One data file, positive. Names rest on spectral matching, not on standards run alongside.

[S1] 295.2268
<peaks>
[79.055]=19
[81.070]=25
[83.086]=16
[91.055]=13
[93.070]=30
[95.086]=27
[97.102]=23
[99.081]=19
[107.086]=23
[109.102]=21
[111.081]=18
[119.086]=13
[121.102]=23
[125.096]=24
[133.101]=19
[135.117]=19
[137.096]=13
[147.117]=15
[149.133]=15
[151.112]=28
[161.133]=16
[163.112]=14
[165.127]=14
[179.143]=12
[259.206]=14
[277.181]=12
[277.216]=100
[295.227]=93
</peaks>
The ion is C18H31O3+. Confidence 1.00. Observed at 5.3 min.
Peak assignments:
  295.227: C18H31O3+ (precursor)
  277.216: C18H29O2+ (loss of H2O)
  259.206: C18H27O+ (loss of 2 H2O)
  179.143: C12H19O+
  165.127: C11H17O+
  163.112: C11H15O+
  161.133: C12H17+
  151.112: C10H15O+
  149.133: C11H17+
  137.096: C9H13O+
  125.096: C8H13O+
  119.086: C9H11+
  111.081: C7H11O+
  109.102: C8H13+
  107.086: C8H11+
  99.081: C6H11O+
  97.102: C7H13+
  95.086: C7H11+
  93.070: C7H9+
  91.055: C7H7+
  83.086: C6H11+
  81.070: C6H9+
  79.055: C6H7+

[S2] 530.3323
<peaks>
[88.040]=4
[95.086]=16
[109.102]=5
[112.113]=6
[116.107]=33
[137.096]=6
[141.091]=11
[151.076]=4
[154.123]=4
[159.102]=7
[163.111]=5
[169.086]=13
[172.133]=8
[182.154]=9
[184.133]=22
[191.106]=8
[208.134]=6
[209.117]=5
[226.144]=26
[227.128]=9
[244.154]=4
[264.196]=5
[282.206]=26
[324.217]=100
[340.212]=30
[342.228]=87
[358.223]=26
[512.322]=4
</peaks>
Best ion formula, uncertain: C27H48NO9+. Confidence 0.56. Observed at 5.3 min.
Peak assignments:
  358.223: C18H32NO6+
  342.228: C18H32NO5+
  340.212: C18H30NO5+
  324.217: C18H30NO4+
  282.206: C16H28NO3+
  264.196: C16H26NO2+
  244.154: C12H22NO4+
  227.128: C12H19O4+
  226.144: C12H20NO3+
  209.117: C12H17O3+
  208.134: C12H18NO2+
  191.106: C12H15O2+
  184.133: C10H18NO2+
  182.154: C11H20NO+
  172.133: C9H18NO2+
  169.086: C9H13O3+
  163.111: C11H15O+
  159.102: C8H15O3+
  151.076: C9H11O2+
  141.091: C8H13O2+
  137.096: C9H13O+
  116.107: C6H14NO+
  112.113: C7H14N+
  109.102: C8H13+
  95.086: C7H11+

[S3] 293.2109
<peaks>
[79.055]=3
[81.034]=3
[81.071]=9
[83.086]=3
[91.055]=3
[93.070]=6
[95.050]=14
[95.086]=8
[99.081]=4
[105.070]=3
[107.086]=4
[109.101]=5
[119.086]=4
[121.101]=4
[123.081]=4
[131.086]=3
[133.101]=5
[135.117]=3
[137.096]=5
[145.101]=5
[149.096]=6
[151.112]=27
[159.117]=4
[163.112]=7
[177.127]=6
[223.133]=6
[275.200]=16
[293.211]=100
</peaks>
The ion is C18H29O3+. Confidence 1.00. Observed at 5.3 min.
Peak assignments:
  293.211: C18H29O3+ (precursor)
  275.200: C18H27O2+ (loss of H2O)
  223.133: C13H19O3+ (loss of C5H10)
  177.127: C12H17O+
  163.112: C11H15O+
  159.117: C12H15+
  151.112: C10H15O+
  149.096: C10H13O+
  145.101: C11H13+
  137.096: C9H13O+
  131.086: C10H11+
  123.081: C8H11O+
  119.086: C9H11+
  109.101: C8H13+
  107.086: C8H11+
  105.070: C8H9+
  99.081: C6H11O+
  95.086: C7H11+
  95.050: C6H7O+
  93.070: C7H9+
  91.055: C7H7+
  83.086: C6H11+
  81.071: C6H9+
  81.034: C5H5O+
  79.055: C6H7+

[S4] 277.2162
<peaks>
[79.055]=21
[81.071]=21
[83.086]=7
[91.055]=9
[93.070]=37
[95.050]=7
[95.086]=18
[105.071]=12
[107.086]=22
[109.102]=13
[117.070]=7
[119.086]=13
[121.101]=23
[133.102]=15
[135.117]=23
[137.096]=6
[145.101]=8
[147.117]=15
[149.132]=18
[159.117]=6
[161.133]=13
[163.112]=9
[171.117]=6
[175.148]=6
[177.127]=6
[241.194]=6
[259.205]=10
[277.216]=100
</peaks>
The ion is C18H29O2+. Confidence 1.00. Observed at 5.3 min.
Peak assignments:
  277.216: C18H29O2+ (precursor)
  259.205: C18H27O+ (loss of H2O)
  177.127: C12H17O+
  175.148: C13H19+
  163.112: C11H15O+
  161.133: C12H17+
  159.117: C12H15+
  149.132: C11H17+
  145.101: C11H13+
  137.096: C9H13O+
  119.086: C9H11+
  117.070: C9H9+
  109.102: C8H13+
  107.086: C8H11+
  105.071: C8H9+
  95.086: C7H11+
  95.050: C6H7O+
  93.070: C7H9+
  91.055: C7H7+
  83.086: C6H11+
  81.071: C6H9+
  79.055: C6H7+

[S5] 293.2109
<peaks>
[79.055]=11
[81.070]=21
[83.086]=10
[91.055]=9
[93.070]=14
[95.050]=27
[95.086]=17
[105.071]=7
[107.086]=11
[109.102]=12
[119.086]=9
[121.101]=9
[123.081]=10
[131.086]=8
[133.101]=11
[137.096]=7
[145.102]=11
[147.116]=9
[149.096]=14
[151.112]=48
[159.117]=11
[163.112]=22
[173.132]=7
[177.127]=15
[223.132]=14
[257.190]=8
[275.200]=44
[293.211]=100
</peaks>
The ion is C18H29O3+. Confidence 1.00. Observed at 5.4 min.
Peak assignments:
  293.211: C18H29O3+ (precursor)
  275.200: C18H27O2+ (loss of H2O)
  257.190: C18H25O+ (loss of 2 H2O)
  177.127: C12H17O+
  173.132: C13H17+
  163.112: C11H15O+
  159.117: C12H15+
  151.112: C10H15O+
  149.096: C10H13O+
  145.102: C11H13+
  137.096: C9H13O+
  131.086: C10H11+
  123.081: C8H11O+
  119.086: C9H11+
  109.102: C8H13+
  107.086: C8H11+
  105.071: C8H9+
  95.086: C7H11+
  95.050: C6H7O+
  93.070: C7H9+
  91.055: C7H7+
  83.086: C6H11+
  81.070: C6H9+
  79.055: C6H7+

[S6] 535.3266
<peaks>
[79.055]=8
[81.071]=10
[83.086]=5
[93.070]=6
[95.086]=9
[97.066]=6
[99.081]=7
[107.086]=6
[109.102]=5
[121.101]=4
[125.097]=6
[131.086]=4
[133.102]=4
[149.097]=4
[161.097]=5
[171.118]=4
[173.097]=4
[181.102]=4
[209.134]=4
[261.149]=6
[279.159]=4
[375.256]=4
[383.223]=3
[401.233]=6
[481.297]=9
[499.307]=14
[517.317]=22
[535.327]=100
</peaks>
The ion is C30H47O8+. Confidence 0.99. Observed at 5.4 min.
Peak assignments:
  535.327: C30H47O8+ (precursor)
  517.317: C30H45O7+ (loss of H2O)
  499.307: C30H43O6+ (loss of 2 H2O)
  481.297: C30H41O5+ (loss of 3 H2O)
  401.233: C24H33O5+
  261.149: C16H21O3+
  181.102: C14H13+
  173.097: C12H13O+
  171.118: C13H15+
  161.097: C11H13O+
  149.097: C10H13O+
  131.086: C10H11+
  125.097: C8H13O+
  109.102: C8H13+
  107.086: C8H11+
  99.081: C6H11O+
  97.066: C6H9O+
  95.086: C7H11+
  93.070: C7H9+
  83.086: C6H11+
  81.071: C6H9+
  79.055: C6H7+

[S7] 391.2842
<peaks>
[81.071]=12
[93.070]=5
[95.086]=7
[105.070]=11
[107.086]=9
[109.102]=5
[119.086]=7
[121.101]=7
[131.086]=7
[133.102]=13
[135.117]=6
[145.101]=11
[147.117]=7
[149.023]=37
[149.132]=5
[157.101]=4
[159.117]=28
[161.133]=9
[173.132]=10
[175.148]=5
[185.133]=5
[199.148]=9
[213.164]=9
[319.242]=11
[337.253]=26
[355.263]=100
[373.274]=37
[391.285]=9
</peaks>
Likely formula C24H38O4 ([M+H]+, ion C24H39O4+). Class: Steroids and steroid derivatives. Confidence 0.79. Observed at 5.4 min.
Peak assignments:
  391.285: C24H39O4+ (precursor)
  373.274: C24H37O3+ (loss of H2O)
  355.263: C24H35O2+ (loss of 2 H2O)
  337.253: C24H33O+ (loss of 3 H2O)
  319.242: C24H31+ (loss of H8O4)
  213.164: C16H21+
  199.148: C15H19+
  185.133: C14H17+
  175.148: C13H19+
  173.132: C13H17+
  161.133: C12H17+
  159.117: C12H15+
  157.101: C12H13+
  149.132: C11H17+
  149.023: C8H5O3+
  145.101: C11H13+
  131.086: C10H11+
  119.086: C9H11+
  109.102: C8H13+
  107.086: C8H11+
  105.070: C8H9+
  95.086: C7H11+
  93.070: C7H9+
  81.071: C6H9+
Ranked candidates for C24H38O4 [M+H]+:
  CC(CCC(=O)O)C1CCC2C3CC(=O)C4CC(O)CCC4(C)C3CCC12C 0.09
  3beta,7beta-Dihydroxychol-5-en-24-oic Acid, CC(CCC(=O)O)C1CCC2C3C(O)C=C4CC(O)CCC4(C)C3CCC12C 0.05
  other 0.86

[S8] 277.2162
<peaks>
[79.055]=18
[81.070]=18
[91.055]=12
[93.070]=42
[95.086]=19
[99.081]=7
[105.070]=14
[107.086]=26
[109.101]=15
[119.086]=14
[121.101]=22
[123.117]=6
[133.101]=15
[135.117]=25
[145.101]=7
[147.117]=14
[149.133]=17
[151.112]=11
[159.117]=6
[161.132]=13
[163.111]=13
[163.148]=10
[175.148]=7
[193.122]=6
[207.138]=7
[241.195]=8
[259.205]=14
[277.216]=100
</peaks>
The ion is C18H29O2+. Confidence 1.00. Observed at 5.4 min.
Peak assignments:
  277.216: C18H29O2+ (precursor)
  241.195: C18H25+ (loss of 2 H2O)
  207.138: C13H19O2+ (loss of C5H10)
  193.122: C12H17O2+ (loss of C6H12)
  175.148: C13H19+
  163.148: C12H19+
  163.111: C11H15O+
  161.132: C12H17+
  159.117: C12H15+
  151.112: C10H15O+
  149.133: C11H17+
  145.101: C11H13+
  123.117: C9H15+
  119.086: C9H11+
  109.101: C8H13+
  107.086: C8H11+
  105.070: C8H9+
  99.081: C6H11O+
  95.086: C7H11+
  93.070: C7H9+
  91.055: C7H7+
  81.070: C6H9+
  79.055: C6H7+

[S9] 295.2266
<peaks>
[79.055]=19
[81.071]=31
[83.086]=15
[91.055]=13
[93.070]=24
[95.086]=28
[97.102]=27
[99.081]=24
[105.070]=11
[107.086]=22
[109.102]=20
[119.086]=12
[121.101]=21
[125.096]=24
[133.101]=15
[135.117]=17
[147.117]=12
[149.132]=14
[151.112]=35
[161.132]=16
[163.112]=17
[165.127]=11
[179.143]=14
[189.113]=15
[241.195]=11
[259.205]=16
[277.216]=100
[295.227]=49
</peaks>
Likely formula C18H30O3 ([M+H]+, ion C18H31O3+). Confidence 0.88. Observed at 5.5 min.
Peak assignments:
  295.227: C18H31O3+ (precursor)
  277.216: C18H29O2+ (loss of H2O)
  259.205: C18H27O+ (loss of 2 H2O)
  241.195: C18H25+ (loss of 3 H2O)
  179.143: C12H19O+
  165.127: C11H17O+
  163.112: C11H15O+
  161.132: C12H17+
  151.112: C10H15O+
  149.132: C11H17+
  125.096: C8H13O+
  119.086: C9H11+
  109.102: C8H13+
  107.086: C8H11+
  105.070: C8H9+
  99.081: C6H11O+
  97.102: C7H13+
  95.086: C7H11+
  93.070: C7H9+
  91.055: C7H7+
  83.086: C6H11+
  81.071: C6H9+
  79.055: C6H7+

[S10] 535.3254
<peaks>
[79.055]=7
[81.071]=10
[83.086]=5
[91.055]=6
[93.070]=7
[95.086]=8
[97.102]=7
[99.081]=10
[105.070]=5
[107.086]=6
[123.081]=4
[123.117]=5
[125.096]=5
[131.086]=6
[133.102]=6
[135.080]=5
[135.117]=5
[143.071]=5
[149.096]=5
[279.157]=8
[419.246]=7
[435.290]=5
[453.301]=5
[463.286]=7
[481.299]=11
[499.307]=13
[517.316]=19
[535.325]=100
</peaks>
The ion is C30H47O8+. Confidence 0.97. Observed at 5.5 min.
Peak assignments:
  535.325: C30H47O8+ (precursor)
  517.316: C30H45O7+ (loss of H2O)
  499.307: C30H43O6+ (loss of 2 H2O)
  463.286: C30H39O4+ (loss of H8O4)
  453.301: C29H41O4+ (loss of CH6O4)
  435.290: C29H39O3+
  149.096: C10H13O+
  143.071: C7H11O3+
  135.080: C9H11O+
  131.086: C10H11+
  125.096: C8H13O+
  123.117: C9H15+
  123.081: C8H11O+
  107.086: C8H11+
  105.070: C8H9+
  99.081: C6H11O+
  97.102: C7H13+
  95.086: C7H11+
  93.070: C7H9+
  91.055: C7H7+
  83.086: C6H11+
  81.071: C6H9+
  79.055: C6H7+

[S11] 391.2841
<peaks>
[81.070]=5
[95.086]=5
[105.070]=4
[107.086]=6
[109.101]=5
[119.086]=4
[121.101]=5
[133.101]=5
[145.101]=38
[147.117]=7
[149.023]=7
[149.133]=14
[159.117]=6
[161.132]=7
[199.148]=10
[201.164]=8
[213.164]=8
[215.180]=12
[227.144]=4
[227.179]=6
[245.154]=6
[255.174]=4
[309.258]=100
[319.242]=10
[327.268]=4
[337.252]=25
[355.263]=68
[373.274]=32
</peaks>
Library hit: 12-Ketolithocholic acid; C24H38O4; [M+H]+; CC(CCC(=O)O)C1CCC2C3CCC4CC(O)CCC4(C)C3CC(=O)C12C. Class: Lipids and lipid-like molecules / Steroids and steroid derivatives. Observed at 5.5 min.
Peak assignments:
  373.274: C24H37O3+ (loss of H2O)
  355.263: C24H35O2+ (loss of 2 H2O)
  337.252: C24H33O+ (loss of 3 H2O)
  327.268: C23H35O+ (loss of CH2O2 + H2O)
  319.242: C24H31+ (loss of H8O4)
  309.258: C23H33+ (loss of CH6O4)
  245.154: C16H21O2+
  227.179: C17H23+
  215.180: C16H23+
  213.164: C16H21+
  201.164: C15H21+
  199.148: C15H19+
  161.132: C12H17+
  159.117: C12H15+
  149.133: C11H17+
  145.101: C11H13+
  119.086: C9H11+
  109.101: C8H13+
  107.086: C8H11+
  105.070: C8H9+
  95.086: C7H11+
  81.070: C6H9+

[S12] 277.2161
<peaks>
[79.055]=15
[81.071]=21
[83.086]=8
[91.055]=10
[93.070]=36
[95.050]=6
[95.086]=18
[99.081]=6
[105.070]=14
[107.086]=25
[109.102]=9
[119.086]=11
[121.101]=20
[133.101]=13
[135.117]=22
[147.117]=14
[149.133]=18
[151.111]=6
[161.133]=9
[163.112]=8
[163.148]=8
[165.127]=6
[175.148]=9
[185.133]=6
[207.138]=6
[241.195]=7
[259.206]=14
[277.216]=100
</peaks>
The ion is C18H29O2+. Confidence 1.00. Observed at 5.5 min.
Peak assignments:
  277.216: C18H29O2+ (precursor)
  259.206: C18H27O+ (loss of H2O)
  241.195: C18H25+ (loss of 2 H2O)
  207.138: C13H19O2+ (loss of C5H10)
  175.148: C13H19+
  165.127: C11H17O+
  163.148: C12H19+
  163.112: C11H15O+
  161.133: C12H17+
  151.111: C10H15O+
  149.133: C11H17+
  119.086: C9H11+
  109.102: C8H13+
  107.086: C8H11+
  105.070: C8H9+
  99.081: C6H11O+
  95.086: C7H11+
  95.050: C6H7O+
  93.070: C7H9+
  91.055: C7H7+
  83.086: C6H11+
  81.071: C6H9+
  79.055: C6H7+

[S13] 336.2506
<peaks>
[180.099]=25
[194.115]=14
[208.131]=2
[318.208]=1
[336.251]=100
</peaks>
The ion is C18H35NNaO3+. Another ion of the same compound would help confirm this. Confidence 0.94. Observed at 5.5 min.
Peak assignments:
  336.251: C18H35NNaO3+ (precursor)
  208.131: C10H19NNaO2+
  194.115: C9H17NNaO2+
  180.099: C8H15NNaO2+

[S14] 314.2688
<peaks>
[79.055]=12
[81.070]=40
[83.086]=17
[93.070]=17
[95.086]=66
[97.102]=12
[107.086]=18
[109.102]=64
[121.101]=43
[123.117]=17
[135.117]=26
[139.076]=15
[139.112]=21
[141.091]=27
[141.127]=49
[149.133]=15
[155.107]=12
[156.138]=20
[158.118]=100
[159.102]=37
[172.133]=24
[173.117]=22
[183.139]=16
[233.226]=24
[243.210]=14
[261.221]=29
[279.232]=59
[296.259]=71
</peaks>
The ion is C18H36NO3+. Class: Fatty Acyls. Confidence 0.99. Observed at 5.6 min.
Peak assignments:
  296.259: C18H34NO2+ (loss of H2O)
  279.232: C18H31O2+ (loss of H2O + NH3)
  261.221: C18H29O+ (loss of 2 H2O + NH3)
  243.210: C18H27+ (loss of H9NO3)
  233.226: C17H29+ (loss of CH7NO3)
  183.139: C11H19O2+
  173.117: C9H17O3+
  172.133: C9H18NO2+
  159.102: C8H15O3+
  158.118: C8H16NO2+
  156.138: C9H18NO+
  155.107: C9H15O2+
  149.133: C11H17+
  141.127: C9H17O+
  141.091: C8H13O2+
  139.112: C9H15O+
  139.076: C8H11O2+
  123.117: C9H15+
  109.102: C8H13+
  107.086: C8H11+
  97.102: C7H13+
  95.086: C7H11+
  93.070: C7H9+
  83.086: C6H11+
  81.070: C6H9+
  79.055: C6H7+

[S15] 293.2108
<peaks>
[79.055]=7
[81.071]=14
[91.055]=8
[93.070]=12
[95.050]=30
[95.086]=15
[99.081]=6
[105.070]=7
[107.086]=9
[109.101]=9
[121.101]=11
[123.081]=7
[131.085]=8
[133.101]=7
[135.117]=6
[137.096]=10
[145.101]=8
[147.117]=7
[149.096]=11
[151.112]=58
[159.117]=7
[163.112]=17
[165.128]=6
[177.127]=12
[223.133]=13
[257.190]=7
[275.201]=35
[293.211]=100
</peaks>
The ion is C18H29O3+. Confidence 1.00. Observed at 5.6 min.
Peak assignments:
  293.211: C18H29O3+ (precursor)
  275.201: C18H27O2+ (loss of H2O)
  257.190: C18H25O+ (loss of 2 H2O)
  223.133: C13H19O3+ (loss of C5H10)
  177.127: C12H17O+
  165.128: C11H17O+
  163.112: C11H15O+
  159.117: C12H15+
  151.112: C10H15O+
  149.096: C10H13O+
  145.101: C11H13+
  137.096: C9H13O+
  131.085: C10H11+
  123.081: C8H11O+
  109.101: C8H13+
  107.086: C8H11+
  105.070: C8H9+
  99.081: C6H11O+
  95.086: C7H11+
  95.050: C6H7O+
  93.070: C7H9+
  91.055: C7H7+
  81.071: C6H9+
  79.055: C6H7+

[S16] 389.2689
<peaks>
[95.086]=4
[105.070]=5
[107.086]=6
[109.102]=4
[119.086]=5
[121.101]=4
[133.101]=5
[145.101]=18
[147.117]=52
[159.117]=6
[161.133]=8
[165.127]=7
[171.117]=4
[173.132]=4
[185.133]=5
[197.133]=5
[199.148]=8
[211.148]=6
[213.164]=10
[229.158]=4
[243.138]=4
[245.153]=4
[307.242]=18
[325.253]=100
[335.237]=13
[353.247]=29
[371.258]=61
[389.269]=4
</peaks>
The ion is C24H37O4+. Class: Steroids and steroid derivatives. Confidence 1.00. Observed at 5.6 min.
Peak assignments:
  389.269: C24H37O4+ (precursor)
  371.258: C24H35O3+ (loss of H2O)
  353.247: C24H33O2+ (loss of 2 H2O)
  335.237: C24H31O+ (loss of 3 H2O)
  325.253: C23H33O+ (loss of CH2O2 + H2O)
  307.242: C23H31+ (loss of CH6O4)
  243.138: C16H19O2+
  213.164: C16H21+
  211.148: C16H19+
  199.148: C15H19+
  197.133: C15H17+
  185.133: C14H17+
  165.127: C11H17O+
  161.133: C12H17+
  159.117: C12H15+
  145.101: C11H13+
  119.086: C9H11+
  107.086: C8H11+
  105.070: C8H9+

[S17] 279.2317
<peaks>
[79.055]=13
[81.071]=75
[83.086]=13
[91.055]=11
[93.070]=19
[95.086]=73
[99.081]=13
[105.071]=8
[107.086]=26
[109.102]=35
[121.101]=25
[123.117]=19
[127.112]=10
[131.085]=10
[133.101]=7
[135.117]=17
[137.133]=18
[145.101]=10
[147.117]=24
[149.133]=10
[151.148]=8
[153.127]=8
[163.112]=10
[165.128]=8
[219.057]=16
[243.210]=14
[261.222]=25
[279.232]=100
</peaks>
The ion is C18H31O2+. Class: Fatty Acyls. Confidence 1.00. Observed at 5.6 min.
Peak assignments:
  279.232: C18H31O2+ (precursor)
  261.222: C18H29O+ (loss of H2O)
  243.210: C18H27+ (loss of 2 H2O)
  165.128: C11H17O+
  163.112: C11H15O+
  153.127: C10H17O+
  151.148: C11H19+
  149.133: C11H17+
  145.101: C11H13+
  137.133: C10H17+
  131.085: C10H11+
  127.112: C8H15O+
  123.117: C9H15+
  109.102: C8H13+
  107.086: C8H11+
  105.071: C8H9+
  99.081: C6H11O+
  95.086: C7H11+
  93.070: C7H9+
  91.055: C7H7+
  83.086: C6H11+
  81.071: C6H9+
  79.055: C6H7+

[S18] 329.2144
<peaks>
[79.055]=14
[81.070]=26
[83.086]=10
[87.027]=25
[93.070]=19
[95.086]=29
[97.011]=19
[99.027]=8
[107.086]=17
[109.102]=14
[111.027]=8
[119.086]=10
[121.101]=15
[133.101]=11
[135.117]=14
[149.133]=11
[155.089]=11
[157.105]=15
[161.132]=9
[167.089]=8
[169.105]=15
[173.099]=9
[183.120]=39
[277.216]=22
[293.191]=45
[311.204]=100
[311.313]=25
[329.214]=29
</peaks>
The ion is C18H33O3S+. Confidence 0.91. Observed at 5.6 min.
Peak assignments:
  329.214: C18H33O3S+ (precursor)
  311.204: C18H31O2S+ (loss of H2O)
  277.216: C18H29O2+ (loss of H4OS)
  183.120: C11H19S+
  173.099: C9H17OS+
  169.105: C10H17S+
  167.089: C10H15S+
  161.132: C12H17+
  157.105: C9H17S+
  155.089: C9H15S+
  149.133: C11H17+
  119.086: C9H11+
  111.027: C6H7S+
  109.102: C8H13+
  107.086: C8H11+
  99.027: C5H7S+
  97.011: C5H5S+
  95.086: C7H11+
  93.070: C7H9+
  87.027: C4H7S+
  83.086: C6H11+
  81.070: C6H9+
  79.055: C6H7+

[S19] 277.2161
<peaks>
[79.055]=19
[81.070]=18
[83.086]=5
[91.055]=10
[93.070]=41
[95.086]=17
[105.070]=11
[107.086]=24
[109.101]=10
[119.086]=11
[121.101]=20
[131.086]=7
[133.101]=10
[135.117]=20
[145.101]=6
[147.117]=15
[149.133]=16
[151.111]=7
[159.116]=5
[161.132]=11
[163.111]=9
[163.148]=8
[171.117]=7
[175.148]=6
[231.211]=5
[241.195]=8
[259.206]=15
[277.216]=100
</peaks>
The ion is C18H29O2+. Confidence 1.00. Observed at 5.6 min.
Peak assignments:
  277.216: C18H29O2+ (precursor)
  259.206: C18H27O+ (loss of H2O)
  241.195: C18H25+ (loss of 2 H2O)
  231.211: C17H27+ (loss of CH2O2)
  175.148: C13H19+
  163.148: C12H19+
  163.111: C11H15O+
  161.132: C12H17+
  159.116: C12H15+
  151.111: C10H15O+
  149.133: C11H17+
  145.101: C11H13+
  131.086: C10H11+
  119.086: C9H11+
  109.101: C8H13+
  107.086: C8H11+
  105.070: C8H9+
  95.086: C7H11+
  93.070: C7H9+
  91.055: C7H7+
  83.086: C6H11+
  81.070: C6H9+
  79.055: C6H7+

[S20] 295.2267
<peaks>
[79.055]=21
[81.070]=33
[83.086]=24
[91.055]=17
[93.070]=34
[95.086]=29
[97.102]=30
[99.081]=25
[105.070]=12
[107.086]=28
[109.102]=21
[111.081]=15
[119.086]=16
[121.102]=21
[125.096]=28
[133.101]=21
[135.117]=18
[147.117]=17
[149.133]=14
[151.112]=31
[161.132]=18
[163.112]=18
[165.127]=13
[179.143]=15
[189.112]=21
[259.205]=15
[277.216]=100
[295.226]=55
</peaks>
The ion is C18H31O3+. Class: Fatty Acyls. Confidence 1.00. Observed at 5.7 min.
Peak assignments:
  295.226: C18H31O3+ (precursor)
  277.216: C18H29O2+ (loss of H2O)
  259.205: C18H27O+ (loss of 2 H2O)
  179.143: C12H19O+
  165.127: C11H17O+
  163.112: C11H15O+
  161.132: C12H17+
  151.112: C10H15O+
  149.133: C11H17+
  125.096: C8H13O+
  119.086: C9H11+
  111.081: C7H11O+
  109.102: C8H13+
  107.086: C8H11+
  105.070: C8H9+
  99.081: C6H11O+
  97.102: C7H13+
  95.086: C7H11+
  93.070: C7H9+
  91.055: C7H7+
  83.086: C6H11+
  81.070: C6H9+
  79.055: C6H7+

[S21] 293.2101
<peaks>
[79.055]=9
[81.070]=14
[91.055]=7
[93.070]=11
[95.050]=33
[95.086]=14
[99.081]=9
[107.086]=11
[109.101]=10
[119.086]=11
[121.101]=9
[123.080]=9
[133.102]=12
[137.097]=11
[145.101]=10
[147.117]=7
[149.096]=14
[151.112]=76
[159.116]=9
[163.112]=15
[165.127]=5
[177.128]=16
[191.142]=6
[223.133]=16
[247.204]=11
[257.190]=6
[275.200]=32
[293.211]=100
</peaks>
The ion is C18H29O3+. Confidence 1.00. Observed at 5.7 min.
Peak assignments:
  293.211: C18H29O3+ (precursor)
  223.133: C13H19O3+ (loss of C5H10)
  191.142: C13H19O+
  177.128: C12H17O+
  165.127: C11H17O+
  163.112: C11H15O+
  159.116: C12H15+
  151.112: C10H15O+
  149.096: C10H13O+
  145.101: C11H13+
  137.097: C9H13O+
  123.080: C8H11O+
  119.086: C9H11+
  109.101: C8H13+
  107.086: C8H11+
  99.081: C6H11O+
  95.086: C7H11+
  95.050: C6H7O+
  93.070: C7H9+
  91.055: C7H7+
  81.070: C6H9+
  79.055: C6H7+

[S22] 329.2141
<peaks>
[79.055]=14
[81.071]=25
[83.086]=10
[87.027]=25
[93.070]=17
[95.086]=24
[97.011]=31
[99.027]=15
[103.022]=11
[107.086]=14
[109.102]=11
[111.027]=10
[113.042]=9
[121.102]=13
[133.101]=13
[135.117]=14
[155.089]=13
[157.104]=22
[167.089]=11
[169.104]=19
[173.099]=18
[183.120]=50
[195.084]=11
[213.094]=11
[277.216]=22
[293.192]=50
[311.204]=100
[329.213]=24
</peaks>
The ion is C18H33O3S+. Confidence 0.91. Observed at 5.8 min.
Peak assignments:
  329.213: C18H33O3S+ (precursor)
  311.204: C18H31O2S+ (loss of H2O)
  277.216: C18H29O2+ (loss of H4OS)
  213.094: C11H17O2S+
  183.120: C11H19S+
  173.099: C9H17OS+
  169.104: C10H17S+
  167.089: C10H15S+
  157.104: C9H17S+
  155.089: C9H15S+
  113.042: C6H9S+
  111.027: C6H7S+
  109.102: C8H13+
  107.086: C8H11+
  103.022: C4H7OS+
  99.027: C5H7S+
  97.011: C5H5S+
  95.086: C7H11+
  93.070: C7H9+
  87.027: C4H7S+
  83.086: C6H11+
  81.071: C6H9+
  79.055: C6H7+

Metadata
Species: Mus musculus
Instrument: Q Exactive
Health: healthy
Material: feces
Time: day 33
Extract: methanol-water (4:1)
Method: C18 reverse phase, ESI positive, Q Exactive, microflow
Treatment: iron-supplemented diet (0.6% Fe)
Study: 09182020 Mouse diet study microflow
